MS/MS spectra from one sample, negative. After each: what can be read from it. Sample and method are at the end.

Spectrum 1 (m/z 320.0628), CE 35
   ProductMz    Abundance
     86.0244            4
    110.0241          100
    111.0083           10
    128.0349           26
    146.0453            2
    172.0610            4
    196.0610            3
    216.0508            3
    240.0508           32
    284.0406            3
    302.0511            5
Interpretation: Ion C11H14NO10-, likely [M-H]- of C11H15NO10; structure open. Class: Carboxylic acids and derivatives. Confidence 1.00. RT 4.3 min.
Candidates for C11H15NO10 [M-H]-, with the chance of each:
  O=C(O)CCC(NC(=O)CC(O)(CC(=O)O)C(=O)O)C(=O)O, p=0.47
  O=C(O)CCC(NC(=O)C(O)(CC(=O)O)CC(=O)O)C(=O)O, p=0.30
  something else, p=0.23
Peak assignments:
  302.0511 C11H12NO9- (H2O lost)
  240.0508 C10H10NO6- (CH4O4 lost)
  172.0610 C7H10NO4-
  128.0349 C5H6NO3-
  111.0083 C5H3O3-
  110.0241 C5H4NO2-
  86.0244 C3H4NO2-

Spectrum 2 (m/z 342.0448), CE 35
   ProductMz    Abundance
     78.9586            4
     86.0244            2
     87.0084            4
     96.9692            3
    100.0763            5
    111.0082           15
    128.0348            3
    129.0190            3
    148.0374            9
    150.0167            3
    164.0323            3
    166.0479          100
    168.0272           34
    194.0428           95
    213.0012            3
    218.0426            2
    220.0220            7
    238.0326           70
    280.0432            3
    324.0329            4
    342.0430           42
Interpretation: Ion C11H13NNaO10-, likely [M+Na-2H]- of C11H15NO10; structure open. Class: Carboxylic acids and derivatives. Another ion of the same compound would help confirm this. Confidence 0.93. RT 4.3 min.
Peak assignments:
  342.0430 precursor
  238.0326 C8H9NNaO6-
  220.0220 C8H7NNaO5-
  194.0428 C7H9NNaO4-
  168.0272 C5H7NNaO4-
  166.0479 C6H9NNaO3-
  148.0374 C6H7NNaO2-
  111.0082 C5H3O3-
  100.0763 C5H10NO-

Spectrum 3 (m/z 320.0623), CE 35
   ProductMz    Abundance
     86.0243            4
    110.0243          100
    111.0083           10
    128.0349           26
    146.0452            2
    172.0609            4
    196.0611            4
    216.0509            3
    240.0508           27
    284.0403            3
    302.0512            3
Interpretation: Ion C11H14NO10-, likely [M-H]- of C11H15NO10; structure open. Class: Carboxylic acids and derivatives. Confidence 1.00. RT 4.4 min.
Candidates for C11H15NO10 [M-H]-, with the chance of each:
  O=C(O)CCC(NC(=O)CC(O)(CC(=O)O)C(=O)O)C(=O)O, p=0.47
  O=C(O)CCC(NC(=O)C(O)(CC(=O)O)CC(=O)O)C(=O)O, p=0.30
  something else, p=0.23
Peak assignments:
  240.0508 C10H10NO6- (CH4O4 lost)
  172.0609 C7H10NO4-
  128.0349 C5H6NO3-
  111.0083 C5H3O3-
  110.0243 C5H4NO2-
  86.0243 C3H4NO2-

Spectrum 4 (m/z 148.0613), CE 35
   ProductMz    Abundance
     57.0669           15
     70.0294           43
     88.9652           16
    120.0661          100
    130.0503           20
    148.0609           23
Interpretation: Tentative composition C5H10NO4-. Confidence 0.78. RT 4.5 min.
Candidates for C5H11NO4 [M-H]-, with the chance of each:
  N-[1,3-dihydroxy-2-(hydroxymethyl)propan-2-yl]formamide, O=CNC(CO)(CO)CO, p=0.36
  N-(2,3,4-trihydroxybutyl)formamide, O=CNCC(O)C(O)CO, p=0.10
  N-(1,3,4-trihydroxybutan-2-yl)formamide, O=CNC(CO)C(O)CO, p=0.04
  something else, p=0.50
Peak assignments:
  148.0609 precursor
  130.0503 C5H8NO3- (H2O lost)
  120.0661 C4H10NO3- (CO lost)
  70.0294 C3H4NO- (C2H6O3 lost)

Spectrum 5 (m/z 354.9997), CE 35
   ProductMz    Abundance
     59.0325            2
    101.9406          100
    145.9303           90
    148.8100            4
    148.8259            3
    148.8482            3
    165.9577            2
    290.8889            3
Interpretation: Unknown. RT 4.4 min.

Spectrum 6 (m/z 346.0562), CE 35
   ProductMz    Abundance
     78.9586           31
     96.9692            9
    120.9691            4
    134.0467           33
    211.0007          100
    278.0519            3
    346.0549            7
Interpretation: The ion is C10H13N5O7P-. Class: Purine nucleotides. Confidence 1.00. RT 4.4 min.
Peak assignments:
  346.0549 precursor
  134.0467 C5H4N5-
  96.9692 H2O4P-
  78.9586 O3P-

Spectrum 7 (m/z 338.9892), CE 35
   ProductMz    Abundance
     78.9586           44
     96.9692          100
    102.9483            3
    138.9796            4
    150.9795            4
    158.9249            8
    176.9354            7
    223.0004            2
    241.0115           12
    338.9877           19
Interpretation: Ion C6H13O12P2-, likely [M-H]- of C6H14O12P2; structure open. Class: Organooxygen compounds. Confidence 0.99. RT 4.3 min.
Candidates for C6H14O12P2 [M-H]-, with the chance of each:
  Fosfructose, O=P(O)(O)OCC1OC(O)(COP(=O)(O)O)C(O)C1O, p=0.30
  1,6-di-O-phosphono-fructose, O=C(COP(=O)(O)O)C(O)C(O)C(O)COP(=O)(O)O, p=0.14
  Fructose 2,6-bisphosphate, O=P(O)(O)OCC1OC(CO)(OP(=O)(O)O)C(O)C1O, p=0.13
  something else, p=0.43
Peak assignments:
  338.9877 precursor
  241.0115 C6H10O8P- (H3PO4 lost)
  138.9796 C2H4O5P-
  96.9692 H2O4P-
  78.9586 O3P-

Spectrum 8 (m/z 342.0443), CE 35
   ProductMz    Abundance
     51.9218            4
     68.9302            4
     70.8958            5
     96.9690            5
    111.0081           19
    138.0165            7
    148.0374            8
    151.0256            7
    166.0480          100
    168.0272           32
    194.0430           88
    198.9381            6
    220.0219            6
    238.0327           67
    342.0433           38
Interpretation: Ion C11H13NNaO10-, likely [M+Na-2H]- of C11H15NO10; structure open. Class: Carboxylic acids and derivatives. Another ion of the same compound would help confirm this. Confidence 0.92. RT 4.4 min.
Peak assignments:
  342.0433 precursor
  238.0327 C8H9NNaO6-
  220.0219 C8H7NNaO5-
  194.0430 C7H9NNaO4-
  168.0272 C5H7NNaO4-
  166.0480 C6H9NNaO3-
  148.0374 C6H7NNaO2-
  138.0165 C4H5NNaO3-
  111.0081 C5H3O3-

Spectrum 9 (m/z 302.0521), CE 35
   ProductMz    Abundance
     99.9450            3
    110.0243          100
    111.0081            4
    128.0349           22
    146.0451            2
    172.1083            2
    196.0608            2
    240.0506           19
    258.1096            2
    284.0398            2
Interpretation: Ion C11H12NO9-, likely [M-H]- of C11H13NO9; structure open. Class: Carboxylic acids and derivatives. Confidence 0.98. RT 4.3 min.
Candidates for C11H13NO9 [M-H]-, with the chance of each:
  O=C(O)CCC(C(=O)O)N1C(=O)CC(O)(CC(=O)O)C1=O, p=0.12
  O=C(O)C=C(CC(=O)NC(CCC(=O)O)C(=O)O)C(=O)O (in silico), p=0.11
  something else, p=0.77
Peak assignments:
  240.0506 C10H10NO6- (CH2O3 lost)
  128.0349 C5H6NO3-
  110.0243 C5H4NO2-

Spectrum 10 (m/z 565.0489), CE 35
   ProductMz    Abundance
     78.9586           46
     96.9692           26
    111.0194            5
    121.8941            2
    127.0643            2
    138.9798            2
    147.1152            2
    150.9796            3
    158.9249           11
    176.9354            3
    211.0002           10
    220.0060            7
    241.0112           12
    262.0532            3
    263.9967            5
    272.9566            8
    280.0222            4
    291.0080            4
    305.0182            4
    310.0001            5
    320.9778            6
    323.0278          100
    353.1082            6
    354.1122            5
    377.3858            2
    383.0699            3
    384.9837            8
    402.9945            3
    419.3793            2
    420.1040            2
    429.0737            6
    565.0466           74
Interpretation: Level 2: Uridine diphosphate glucose | C15H24N2O17P2 | [M-H]- | O=c1nc(O)ccn1C1OC(COP(=O)(O)OP(=O)(O)OC2OC(CO)C(O)C(O)C2O)C(O)C1O Regioisomers cannot be ruled out by MS2. Compound class: Nucleosides, nucleotides, and analogues / Pyrimidine nucleotides. RT 4.4 min.
Peak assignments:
  565.0466 precursor
  402.9945 C9H13N2O12P2-
  384.9837 C9H11N2O11P2-
  305.0182 C7H15O9P2-
  280.0222 C8H11NO8P-
  241.0112 C6H10O8P-
  211.0002 C5H8O7P-
  150.9796 C3H4O5P-
  138.9798 C2H4O5P-
  111.0194 C4H3N2O2-
  96.9692 H2O4P-
  78.9586 O3P-

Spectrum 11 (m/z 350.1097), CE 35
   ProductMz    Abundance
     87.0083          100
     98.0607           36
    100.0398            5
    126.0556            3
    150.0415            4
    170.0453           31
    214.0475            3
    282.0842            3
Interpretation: Ion C13H20NO10-, likely [M-H]- of C13H21NO10; structure open. Class: Organooxygen compounds. Confidence 0.96. RT 4.3 min.
Candidates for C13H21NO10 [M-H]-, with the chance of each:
  N-Acetyl-9-O-acetylneuraminic acid, CC(=O)NC1C(O)CC(O)(C(=O)O)OC1C(O)C(O)COC(C)=O, p=0.47
  7-O-Acetyl-N-acetylneuraminic acid, CC(=O)NC1C(O)CC(O)(C(=O)O)OC1C(OC(C)=O)C(O)CO, p=0.10
  CC(=O)NC(C(O)CC(=O)C(=O)O)C(O)C(O)C(O)COC(C)=O, p=0.05
  CC(=O)NC1C(O)CC(O)(C(=O)O)OC1C(O)C(CO)OC(C)=O, p=0.04
  CC(=O)NC1C(OC(C)=O)CC(O)(C(=O)O)OC1C(O)C(O)CO, p=0.03
  something else, p=0.31
Peak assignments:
  170.0453 C7H8NO4-
  100.0398 C4H6NO2-
  98.0607 C5H8NO-
  87.0083 C3H3O3-

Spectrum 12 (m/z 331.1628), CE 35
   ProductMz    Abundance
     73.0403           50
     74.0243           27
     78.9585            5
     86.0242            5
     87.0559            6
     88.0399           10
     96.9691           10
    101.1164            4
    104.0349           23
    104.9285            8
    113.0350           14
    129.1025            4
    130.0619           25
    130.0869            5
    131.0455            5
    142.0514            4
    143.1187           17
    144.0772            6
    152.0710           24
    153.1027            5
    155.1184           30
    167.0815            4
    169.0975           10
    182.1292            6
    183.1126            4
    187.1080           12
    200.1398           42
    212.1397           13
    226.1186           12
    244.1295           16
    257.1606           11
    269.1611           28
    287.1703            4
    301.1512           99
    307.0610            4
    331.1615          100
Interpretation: Ion C13H23N4O6-, likely [M-H]- of C13H24N4O6; structure open. Class: Polypeptides. Confidence 1.00. RT 4.3 min.
Peak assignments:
  331.1615 precursor
  301.1512 C12H21N4O5- (CH2O lost)
  287.1703 C12H23N4O4- (CO2 lost)
  269.1611 C12H21N4O3- (CH2O3 lost)
  257.1606 C11H21N4O3- (C2H2O3 lost)
  244.1295 C10H18N3O4- (C3H5NO2 lost)
  226.1186 C10H16N3O3-
  212.1397 C10H18N3O2-
  200.1398 C9H18N3O2-
  187.1080 C8H15N2O3-
  183.1126 C9H15N2O2-
  182.1292 C9H16N3O-
  169.0975 C8H13N2O2-
  167.0815 C8H11N2O2-
  155.1184 C8H15N2O-
  153.1027 C8H13N2O-
  152.0710 C8H10NO2-
  144.0772 C5H10N3O2-
  143.1187 C7H15N2O-
  131.0455 C4H7N2O3-
  130.0869 C6H12NO2-
  130.0619 C4H8N3O2-
  129.1025 C6H13N2O-
  113.0350 C4H5N2O2-
  104.0349 C3H6NO3-
  88.0399 C3H6NO2-
  87.0559 C3H7N2O-
  86.0242 C3H4NO2-
  74.0243 C2H4NO2-
  73.0403 C2H5N2O-

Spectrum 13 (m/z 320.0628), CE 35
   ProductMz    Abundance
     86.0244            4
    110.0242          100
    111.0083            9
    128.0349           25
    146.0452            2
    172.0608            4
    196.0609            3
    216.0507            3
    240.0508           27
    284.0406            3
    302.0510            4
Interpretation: Ion C11H14NO10-, likely [M-H]- of C11H15NO10; structure open. Class: Carboxylic acids and derivatives. Confidence 1.00. RT 4.4 min.
Candidates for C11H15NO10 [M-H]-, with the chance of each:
  O=C(O)CCC(NC(=O)CC(O)(CC(=O)O)C(=O)O)C(=O)O, p=0.47
  O=C(O)CCC(NC(=O)C(O)(CC(=O)O)CC(=O)O)C(=O)O, p=0.30
  something else, p=0.23
Peak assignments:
  302.0510 C11H12NO9- (H2O lost)
  240.0508 C10H10NO6- (CH4O4 lost)
  128.0349 C5H6NO3-
  111.0083 C5H3O3-
  110.0242 C5H4NO2-

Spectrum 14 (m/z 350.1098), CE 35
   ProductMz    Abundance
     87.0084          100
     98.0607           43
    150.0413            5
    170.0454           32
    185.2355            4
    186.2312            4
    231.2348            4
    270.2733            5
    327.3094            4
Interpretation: Ion C13H20NO10-, likely [M-H]- of C13H21NO10; structure open. Class: Organooxygen compounds. Confidence 0.95. RT 4.4 min.
Candidates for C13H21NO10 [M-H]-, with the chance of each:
  N-Acetyl-9-O-acetylneuraminic acid, CC(=O)NC1C(O)CC(O)(C(=O)O)OC1C(O)C(O)COC(C)=O, p=0.47
  7-O-Acetyl-N-acetylneuraminic acid, CC(=O)NC1C(O)CC(O)(C(=O)O)OC1C(OC(C)=O)C(O)CO, p=0.10
  CC(=O)NC(C(O)CC(=O)C(=O)O)C(O)C(O)C(O)COC(C)=O, p=0.05
  CC(=O)NC1C(O)CC(O)(C(=O)O)OC1C(O)C(CO)OC(C)=O, p=0.04
  CC(=O)NC1C(OC(C)=O)CC(O)(C(=O)O)OC1C(O)C(O)CO, p=0.03
  something else, p=0.31
Peak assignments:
  170.0454 C7H8NO4-
  98.0607 C5H8NO-
  87.0084 C3H3O3-

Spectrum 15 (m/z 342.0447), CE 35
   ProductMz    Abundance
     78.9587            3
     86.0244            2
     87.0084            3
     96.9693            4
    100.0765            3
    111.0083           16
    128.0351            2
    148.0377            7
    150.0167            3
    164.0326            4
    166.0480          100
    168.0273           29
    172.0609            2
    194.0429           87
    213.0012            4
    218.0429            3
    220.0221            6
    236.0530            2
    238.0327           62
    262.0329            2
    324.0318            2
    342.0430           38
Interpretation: Ion C11H13NNaO10-, likely [M+Na-2H]- of C11H15NO10; structure open. Class: Carboxylic acids and derivatives. Another ion of the same compound would help confirm this. Confidence 0.93. RT 4.3 min.
Peak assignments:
  342.0430 precursor
  238.0327 C8H9NNaO6-
  220.0221 C8H7NNaO5-
  194.0429 C7H9NNaO4-
  168.0273 C5H7NNaO4-
  166.0480 C6H9NNaO3-
  164.0326 C6H7NNaO3-
  148.0377 C6H7NNaO2-
  111.0083 C5H3O3-

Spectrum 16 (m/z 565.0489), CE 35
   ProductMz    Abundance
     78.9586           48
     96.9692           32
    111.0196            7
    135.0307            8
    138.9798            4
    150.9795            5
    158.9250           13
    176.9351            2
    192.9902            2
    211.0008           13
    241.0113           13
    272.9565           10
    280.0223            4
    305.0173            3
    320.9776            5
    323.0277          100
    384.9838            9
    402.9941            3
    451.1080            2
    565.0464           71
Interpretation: Neutral formula C15H24N2O17P2 ([M-H]-); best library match Uridine diphosphate glucose, SMILES O=c1nc(O)ccn1C1OC(COP(=O)(O)OP(=O)(O)OC2OC(CO)C(O)C(O)C2O)C(O)C1O. A positional isomer or stereoisomer could give the same spectrum. (Pyrimidine nucleotides). RT 4.3 min.
Peak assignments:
  565.0464 precursor
  402.9941 C9H13N2O12P2-
  384.9838 C9H11N2O11P2-
  280.0223 C8H11NO8P-
  241.0113 C6H10O8P-
  211.0008 C5H8O7P-
  192.9902 C5H6O6P-
  150.9795 C3H4O5P-
  138.9798 C2H4O5P-
  111.0196 C4H3N2O2-
  96.9692 H2O4P-
  78.9586 O3P-

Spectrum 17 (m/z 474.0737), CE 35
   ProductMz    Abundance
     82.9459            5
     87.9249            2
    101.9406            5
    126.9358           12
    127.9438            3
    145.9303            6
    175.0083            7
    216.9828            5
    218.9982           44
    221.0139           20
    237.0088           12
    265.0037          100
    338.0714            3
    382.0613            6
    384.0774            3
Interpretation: Unassigned. RT 4.4 min.

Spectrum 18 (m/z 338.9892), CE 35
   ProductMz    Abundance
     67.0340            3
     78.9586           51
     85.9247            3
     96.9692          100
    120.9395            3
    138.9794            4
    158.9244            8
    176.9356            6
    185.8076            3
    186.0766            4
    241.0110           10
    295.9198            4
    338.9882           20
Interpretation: Ion C6H13O12P2-, likely [M-H]- of C6H14O12P2; structure open. Class: Organooxygen compounds. Confidence 0.99. RT 4.4 min.
Candidates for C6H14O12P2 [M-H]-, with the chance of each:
  Fosfructose, O=P(O)(O)OCC1OC(O)(COP(=O)(O)O)C(O)C1O, p=0.30
  1,6-di-O-phosphono-fructose, O=C(COP(=O)(O)O)C(O)C(O)C(O)COP(=O)(O)O, p=0.14
  Fructose 2,6-bisphosphate, O=P(O)(O)OCC1OC(CO)(OP(=O)(O)O)C(O)C1O, p=0.13
  something else, p=0.43
Peak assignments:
  338.9882 precursor
  241.0110 C6H10O8P- (H3PO4 lost)
  96.9692 H2O4P-
  78.9586 O3P-

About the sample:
Source: Homo sapiens
Instrument: Thermo Fusion Tribrid Orbitrap
Study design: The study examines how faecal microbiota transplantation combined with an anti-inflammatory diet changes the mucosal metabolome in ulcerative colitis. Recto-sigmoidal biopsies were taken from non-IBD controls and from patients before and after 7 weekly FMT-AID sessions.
Run details: treatment: none (non-IBD control); clinical group: non-IBD control; material: colon biopsy; sample source: Biopsy; chromatography: Reversed phase; ACQUITY UPLC CSH C18 (100 x 1 mm, 1.7 um)
Study: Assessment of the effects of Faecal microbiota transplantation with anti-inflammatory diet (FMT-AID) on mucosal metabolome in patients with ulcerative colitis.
